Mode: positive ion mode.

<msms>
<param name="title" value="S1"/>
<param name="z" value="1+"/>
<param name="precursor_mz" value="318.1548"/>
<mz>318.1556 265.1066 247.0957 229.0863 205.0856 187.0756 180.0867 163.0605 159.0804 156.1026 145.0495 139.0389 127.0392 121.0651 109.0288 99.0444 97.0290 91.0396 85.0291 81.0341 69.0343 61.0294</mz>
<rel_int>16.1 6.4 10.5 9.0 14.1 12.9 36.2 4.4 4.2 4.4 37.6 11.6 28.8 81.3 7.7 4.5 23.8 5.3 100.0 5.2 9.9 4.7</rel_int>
<ann>"precursor" "" "" "C14H13O3+ (loss of H11NO4)" "C12H13O3+" "C12H11O2+" "C6H14NO5+" "C6H11O5+" "C11H11O+" "C8H14NO2+" "C6H9O4+" "C7H7O3+" "C6H7O3+" "C8H9O+" "C6H5O2+" "C5H7O2+" "C5H5O2+" "C3H7O3+" "C4H5O2+" "C5H5O+" "C4H5O+" "C2H5O2+"</ann>
</msms>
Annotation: The ion is C14H24NO7+. Class: Organooxygen compounds.

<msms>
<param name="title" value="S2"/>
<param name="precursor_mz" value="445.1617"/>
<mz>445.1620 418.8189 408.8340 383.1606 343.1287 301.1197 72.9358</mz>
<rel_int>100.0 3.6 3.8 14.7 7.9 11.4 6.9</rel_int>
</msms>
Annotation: Not annotated.

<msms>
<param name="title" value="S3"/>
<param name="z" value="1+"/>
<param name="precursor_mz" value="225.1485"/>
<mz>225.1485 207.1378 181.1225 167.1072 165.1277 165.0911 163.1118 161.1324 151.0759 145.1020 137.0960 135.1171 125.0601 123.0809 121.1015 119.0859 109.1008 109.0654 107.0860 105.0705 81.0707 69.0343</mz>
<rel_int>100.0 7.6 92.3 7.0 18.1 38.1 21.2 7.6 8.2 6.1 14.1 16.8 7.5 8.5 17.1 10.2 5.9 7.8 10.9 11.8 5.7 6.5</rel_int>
<ann>"precursor" "C13H19O2+ (loss of H2O)" "C11H17O2+ (loss of C2H4O)" "C10H15O2+ (loss of C3H6O)" "C11H17O+ (loss of C2H4O2)" "C10H13O2+ (loss of C3H8O)" "C11H15O+ (loss of C2H6O2)" "C12H17+ (loss of CH2O2 + H2O)" "C9H11O2+ (loss of C4H10O)" "C11H13+ (loss of C2H8O3)" "C9H13O+ (loss of C4H8O2)" "C10H15+ (loss of C3H6O3)" "C7H9O2+" "C8H11O+" "C9H13+" "C9H11+" "C8H13+" "C7H9O+" "C8H11+" "C8H9+" "C6H9+" "C4H5O+"</ann>
</msms>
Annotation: The ion is C13H21O3+.

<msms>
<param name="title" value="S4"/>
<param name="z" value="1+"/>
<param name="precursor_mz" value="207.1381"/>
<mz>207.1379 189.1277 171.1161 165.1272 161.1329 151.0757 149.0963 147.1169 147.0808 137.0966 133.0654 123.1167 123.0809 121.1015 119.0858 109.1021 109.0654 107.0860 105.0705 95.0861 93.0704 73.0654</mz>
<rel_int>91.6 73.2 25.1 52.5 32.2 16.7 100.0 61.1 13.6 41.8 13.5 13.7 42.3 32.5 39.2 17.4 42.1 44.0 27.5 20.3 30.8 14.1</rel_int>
<ann>"precursor" "C13H17O+ (loss of H2O)" "" "C11H17O+ (loss of C2H2O)" "C12H17+ (loss of CH2O2)" "C9H11O2+ (loss of C4H8)" "C10H13O+ (loss of C3H6O)" "C11H15+ (loss of C2H4O2)" "C10H11O+ (loss of C3H8O)" "C9H13O+ (loss of C4H6O)" "C9H9O+ (loss of C4H10O)" "C9H15+ (loss of C4H4O2)" "C8H11O+ (loss of C5H8O)" "C9H13+ (loss of C4H6O2)" "C9H11+ (loss of C4H8O2)" "C8H13+ (loss of C5H6O2)" "C7H9O+ (loss of C6H10O)" "C8H11+" "C8H9+" "C7H11+" "C7H9+" "C4H9O+"</ann>
</msms>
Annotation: The ion is C13H19O2+.

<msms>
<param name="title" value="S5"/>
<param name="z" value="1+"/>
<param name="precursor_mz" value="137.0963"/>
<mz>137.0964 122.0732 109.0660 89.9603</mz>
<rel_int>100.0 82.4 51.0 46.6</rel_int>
<ann>"precursor" "C8H10O+•" "C7H9O+ (loss of C2H4)" ""</ann>
</msms>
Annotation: C9H13O+; most likely C9H12O as [M+H]+. No structure assigned.
Ranked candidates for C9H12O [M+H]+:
2,3-di(ethylidene)-4H-pyran, CC=C1CC=COC1=CC: 0.18
6-methoxyspiro[2.5]octa-5,7-diene, COC1=CCC2(C=C1)CC2: 0.10
3-ethyl-5-methylphenol, CCc1cc(C)cc(O)c1: 0.10
4-Ethylanisole, CCc1ccc(OC)cc1: 0.05
other: 0.57

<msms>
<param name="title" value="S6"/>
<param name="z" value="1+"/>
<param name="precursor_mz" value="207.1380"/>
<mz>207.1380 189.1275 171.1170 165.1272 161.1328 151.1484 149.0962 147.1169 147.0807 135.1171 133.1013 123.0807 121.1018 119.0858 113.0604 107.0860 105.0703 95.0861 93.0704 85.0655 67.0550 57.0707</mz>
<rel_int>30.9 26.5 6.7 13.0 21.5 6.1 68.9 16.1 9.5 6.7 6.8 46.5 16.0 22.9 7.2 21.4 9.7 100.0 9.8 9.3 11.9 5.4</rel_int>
<ann>"precursor" "C13H17O+ (loss of H2O)" "C13H15+ (loss of 2 H2O)" "C11H17O+ (loss of C2H2O)" "C12H17+ (loss of CH2O2)" "C11H19+ (loss of C2O2)" "C10H13O+ (loss of C3H6O)" "C11H15+ (loss of C2H4O2)" "C10H11O+ (loss of C3H8O)" "C10H15+ (loss of C3H4O2)" "C10H13+ (loss of C3H6O2)" "C8H11O+ (loss of C5H8O)" "C9H13+ (loss of C4H6O2)" "C9H11+ (loss of C4H8O2)" "C6H9O2+ (loss of C7H10)" "C8H11+" "C8H9+" "C7H11+" "C7H9+" "C5H9O+" "C5H7+" "C4H9+"</ann>
</msms>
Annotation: The ion is C13H19O2+. Possibly formed in the source.

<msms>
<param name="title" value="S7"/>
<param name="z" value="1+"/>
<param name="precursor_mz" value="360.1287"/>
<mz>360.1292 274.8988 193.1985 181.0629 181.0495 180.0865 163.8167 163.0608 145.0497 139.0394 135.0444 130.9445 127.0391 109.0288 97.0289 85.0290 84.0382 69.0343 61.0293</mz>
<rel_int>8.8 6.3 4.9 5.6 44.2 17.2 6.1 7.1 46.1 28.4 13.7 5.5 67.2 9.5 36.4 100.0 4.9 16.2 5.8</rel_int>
<ann>"precursor" "" "" "" "C9H9O4+" "C6H14NO5+" "" "C6H11O5+" "C6H9O4+" "C7H7O3+" "C8H7O2+" "" "C6H7O3+" "C6H5O2+" "C5H5O2+" "C4H5O2+" "" "C4H5O+" "C2H5O2+"</ann>
</msms>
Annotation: C15H22NO9+; most likely C15H18O9 as [M+NH4]+. No structure assigned.

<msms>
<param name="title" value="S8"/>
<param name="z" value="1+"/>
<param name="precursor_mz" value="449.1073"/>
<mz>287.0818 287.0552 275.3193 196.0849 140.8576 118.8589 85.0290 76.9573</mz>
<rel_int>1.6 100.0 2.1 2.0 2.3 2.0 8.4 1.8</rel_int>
<ann>"" "C15H11O6+" "" "" "" "" "C4H5O2+" ""</ann>
</msms>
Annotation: The ion is C21H21O11+. Class: Flavonoids.

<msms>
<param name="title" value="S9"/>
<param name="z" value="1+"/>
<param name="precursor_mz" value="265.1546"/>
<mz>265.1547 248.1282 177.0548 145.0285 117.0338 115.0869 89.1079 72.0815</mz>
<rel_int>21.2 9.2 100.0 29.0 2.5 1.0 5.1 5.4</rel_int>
<ann>"precursor" "C14H18NO3+ (loss of NH3)" "C10H9O3+ feruloyl acylium" "C9H5O2+" "C8H5O+" "C5H11N2O+ (piece *C(=O)NCCCCN)" "C4H13N2+ (piece *NCCCCN)" "C4H10N+ (piece *CCCCN)"</ann>
</msms>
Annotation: C14H20N2O3, seen as [M+H]+. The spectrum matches Feruloylputrescine, c1(O)ccc(C=CC(=O)NCCCCN)cc1OC (MSI level 2). (Cinnamic acids and derivatives).

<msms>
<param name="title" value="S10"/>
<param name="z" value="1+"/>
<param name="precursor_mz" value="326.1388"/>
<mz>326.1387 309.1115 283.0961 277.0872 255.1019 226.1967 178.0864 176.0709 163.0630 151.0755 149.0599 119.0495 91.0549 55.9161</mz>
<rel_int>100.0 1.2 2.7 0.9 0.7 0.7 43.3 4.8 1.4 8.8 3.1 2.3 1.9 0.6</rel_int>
<ann>"precursor" "" "" "" "" "" "C10H12NO2+" "C10H10NO2+" "" "C9H11O2+" "C9H9O2+" "C8H7O+" "C7H7+" ""</ann>
</msms>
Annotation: The ion is C19H20NO4+. Class: Protoberberine alkaloids and derivatives.

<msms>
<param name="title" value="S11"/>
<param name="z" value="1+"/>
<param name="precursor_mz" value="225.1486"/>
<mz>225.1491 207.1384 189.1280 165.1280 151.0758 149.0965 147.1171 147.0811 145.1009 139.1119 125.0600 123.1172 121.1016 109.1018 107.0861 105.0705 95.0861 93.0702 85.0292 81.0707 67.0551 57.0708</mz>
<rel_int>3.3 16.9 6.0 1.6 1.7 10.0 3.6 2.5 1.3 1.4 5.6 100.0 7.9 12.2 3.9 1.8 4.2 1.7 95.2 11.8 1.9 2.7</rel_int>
<ann>"precursor" "C13H19O2+ (loss of H2O)" "C13H17O+ (loss of 2 H2O)" "" "" "C10H13O+ (loss of C3H8O2)" "" "" "" "" "C7H9O2+" "C9H15+" "C9H13+" "C8H13+" "" "" "C7H11+" "" "C4H5O2+" "C6H9+" "" ""</ann>
</msms>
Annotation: C13H21O3+; most likely C13H20O3 as [M+H]+. No structure assigned.

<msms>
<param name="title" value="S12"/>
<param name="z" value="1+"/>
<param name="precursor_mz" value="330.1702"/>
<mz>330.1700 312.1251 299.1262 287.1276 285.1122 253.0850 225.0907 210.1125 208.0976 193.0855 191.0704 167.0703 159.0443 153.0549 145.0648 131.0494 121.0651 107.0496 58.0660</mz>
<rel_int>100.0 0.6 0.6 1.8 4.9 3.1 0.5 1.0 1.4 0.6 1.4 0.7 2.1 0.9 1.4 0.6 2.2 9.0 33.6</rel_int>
<ann>"precursor" "" "" "C17H19O4+ (loss of C2H5N)" "C17H17O4+ (loss of C2H7N)" "" "" "" "C11H14NO3+" "" "C11H11O3+" "" "C10H7O2+" "" "C10H9O+" "" "C8H9O+" "C7H7O+" "C3H8N+"</ann>
</msms>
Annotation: C19H24NO4+; most likely C19H24NO4 as [M]+. No structure assigned.
Ranked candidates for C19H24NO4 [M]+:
COc1c(O)cc2c(c1O)C(Cc1ccc(O)cc1)[N+](C)(C)CC2 (in silico): 0.07
COc1c(O)cc2c(c1O)CC[N+](C)(C)C2Cc1ccc(O)cc1 (in silico): 0.05
COc1cc2c(c(O)c1O)C(Cc1ccc(O)cc1)[N+](C)(C)CC2 (in silico): 0.04
other: 0.84

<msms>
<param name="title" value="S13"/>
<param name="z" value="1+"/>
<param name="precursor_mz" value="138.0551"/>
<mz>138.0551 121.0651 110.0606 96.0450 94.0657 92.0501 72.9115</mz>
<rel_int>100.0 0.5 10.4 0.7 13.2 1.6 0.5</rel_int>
<ann>"precursor" "" "C6H8NO+ (loss of CO)" "C5H6NO+ (loss of C2H2O)" "C6H8N+ (loss of CO2)" "C6H6N+ (loss of CH2O2)" ""</ann>
</msms>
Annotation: The ion is C7H8NO2+. Class: Pyridines and derivatives.

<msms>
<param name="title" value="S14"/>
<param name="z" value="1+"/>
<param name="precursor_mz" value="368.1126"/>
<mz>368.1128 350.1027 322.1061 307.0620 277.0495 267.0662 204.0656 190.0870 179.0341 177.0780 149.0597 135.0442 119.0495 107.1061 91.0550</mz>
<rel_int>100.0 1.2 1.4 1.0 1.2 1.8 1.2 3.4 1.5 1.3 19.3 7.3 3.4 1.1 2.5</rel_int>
<ann>"precursor" "C20H16NO5+ (loss of H2O)" "" "" "C17H9O4+ (loss of C3H9NO2)" "C16H11O4+" "C11H10NO3+" "C11H12NO2+" "C9H7O4+" "" "C9H9O2+" "C8H7O2+" "C8H7O+" "" "C7H7+"</ann>
</msms>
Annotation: C20H18NO6+; most likely C20H17NO6 as [M+H]+. No structure assigned.
Ranked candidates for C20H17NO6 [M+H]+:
CN1CCc2cc3c(cc2C(=O)Cc2ccc4c(c2C1=O)OCO4)OCO3: 0.20
Bicuculline, CN1CCc2cc3c(cc2C1C1OC(=O)c2c1ccc1c2OCO1)OCO3: 0.17
CN1CCc2cc3c(cc2C(=O)C(=O)c2ccc4c(c2C1)OCO4)OCO3: 0.11
CN1CCc2cc3c(cc2C12OCc1c(ccc4c1OCO4)C2=O)OCO3: 0.06
other: 0.46

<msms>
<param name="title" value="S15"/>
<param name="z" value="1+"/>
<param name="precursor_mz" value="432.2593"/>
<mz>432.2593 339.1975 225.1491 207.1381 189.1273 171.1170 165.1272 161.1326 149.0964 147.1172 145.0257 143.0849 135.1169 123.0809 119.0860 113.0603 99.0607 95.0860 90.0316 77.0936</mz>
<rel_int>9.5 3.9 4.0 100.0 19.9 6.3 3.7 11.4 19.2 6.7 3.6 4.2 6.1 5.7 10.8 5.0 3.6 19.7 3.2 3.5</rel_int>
<ann>"precursor" "" "C13H21O3+" "C13H19O2+" "C13H17O+" "C13H15+" "" "C12H17+" "C10H13O+" "C11H15+" "" "" "C10H15+" "C8H11O+" "C9H11+" "C6H9O2+" "" "C7H11+" "" ""</ann>
</msms>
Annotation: C21H38NO8+; most likely C21H34O8 as [M+NH4]+. No structure assigned.

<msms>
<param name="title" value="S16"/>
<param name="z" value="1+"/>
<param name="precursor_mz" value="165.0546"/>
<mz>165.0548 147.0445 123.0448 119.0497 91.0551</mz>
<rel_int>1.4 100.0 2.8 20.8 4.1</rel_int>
<ann>"precursor" "C9H7O2+ (loss of H2O)" "" "C8H7O+ (loss of CH2O2)" "C7H7+ (loss of C2H2O3)"</ann>
</msms>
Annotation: The ion is C9H9O3+.

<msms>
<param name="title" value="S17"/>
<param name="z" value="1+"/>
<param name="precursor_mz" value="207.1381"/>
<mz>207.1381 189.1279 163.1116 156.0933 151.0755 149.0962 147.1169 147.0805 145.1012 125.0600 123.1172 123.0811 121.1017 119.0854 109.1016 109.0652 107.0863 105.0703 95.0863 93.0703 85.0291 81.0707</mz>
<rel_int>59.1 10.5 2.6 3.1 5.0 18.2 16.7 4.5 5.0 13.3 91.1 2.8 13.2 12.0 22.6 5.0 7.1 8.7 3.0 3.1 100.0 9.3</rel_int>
<ann>"precursor" "C13H17O+ (loss of H2O)" "" "" "C9H11O2+ (loss of C4H8)" "C10H13O+ (loss of C3H6O)" "C11H15+ (loss of C2H4O2)" "C10H11O+ (loss of C3H8O)" "C11H13+ (loss of C2H6O2)" "C7H9O2+ (loss of C6H10)" "C9H15+ (loss of C4H4O2)" "" "C9H13+ (loss of C4H6O2)" "C9H11+ (loss of C4H8O2)" "C8H13+ (loss of C5H6O2)" "C7H9O+ (loss of C6H10O)" "C8H11+" "C8H9+" "" "" "C4H5O2+" "C6H9+"</ann>
</msms>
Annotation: The ion is C13H19O2+. Possibly formed in the source.

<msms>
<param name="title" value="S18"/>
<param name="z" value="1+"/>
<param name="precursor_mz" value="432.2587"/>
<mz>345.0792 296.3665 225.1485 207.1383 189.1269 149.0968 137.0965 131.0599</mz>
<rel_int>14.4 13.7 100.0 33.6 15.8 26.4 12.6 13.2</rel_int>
<ann>"" "" "C13H21O3+" "C13H19O2+" "C13H17O+" "C10H13O+" "C9H13O+" ""</ann>
</msms>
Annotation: The ion is C21H38NO8+.

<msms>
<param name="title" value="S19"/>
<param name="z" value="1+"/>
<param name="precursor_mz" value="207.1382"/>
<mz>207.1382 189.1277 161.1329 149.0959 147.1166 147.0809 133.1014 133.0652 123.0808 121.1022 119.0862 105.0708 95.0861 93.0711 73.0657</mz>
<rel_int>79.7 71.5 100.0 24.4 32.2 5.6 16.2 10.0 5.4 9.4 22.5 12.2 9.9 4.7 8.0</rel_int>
<ann>"precursor" "C13H17O+ (loss of H2O)" "C12H17+ (loss of CH2O2)" "C10H13O+ (loss of C3H6O)" "C11H15+ (loss of C2H4O2)" "C10H11O+ (loss of C3H8O)" "C10H13+ (loss of C3H6O2)" "C9H9O+ (loss of C4H10O)" "C8H11O+ (loss of C5H8O)" "C9H13+ (loss of C4H6O2)" "C9H11+ (loss of C4H8O2)" "C8H9+" "C7H11+" "" "C4H9O+"</ann>
</msms>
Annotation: The ion is C13H19O2+. May be an in-source fragment of S18.

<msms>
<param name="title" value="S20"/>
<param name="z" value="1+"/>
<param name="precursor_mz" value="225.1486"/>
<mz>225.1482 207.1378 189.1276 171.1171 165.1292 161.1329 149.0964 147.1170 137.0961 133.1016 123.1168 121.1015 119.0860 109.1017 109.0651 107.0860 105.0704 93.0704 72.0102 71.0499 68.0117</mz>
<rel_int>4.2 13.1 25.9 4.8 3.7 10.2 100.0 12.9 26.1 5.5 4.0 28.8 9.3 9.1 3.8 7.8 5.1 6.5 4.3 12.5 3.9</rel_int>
<ann>"precursor" "C13H19O2+ (loss of H2O)" "C13H17O+ (loss of 2 H2O)" "C13H15+ (loss of 3 H2O)" "" "C12H17+ (loss of CH2O2 + H2O)" "C10H13O+ (loss of C3H8O2)" "C11H15+ (loss of C2H6O3)" "C9H13O+ (loss of C4H8O2)" "C10H13+ (loss of C3H8O3)" "C9H15+" "C9H13+" "C9H11+" "C8H13+" "" "C8H11+" "C8H9+" "C7H9+" "" "C4H7O+" ""</ann>
</msms>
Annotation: The ion is C13H21O3+.
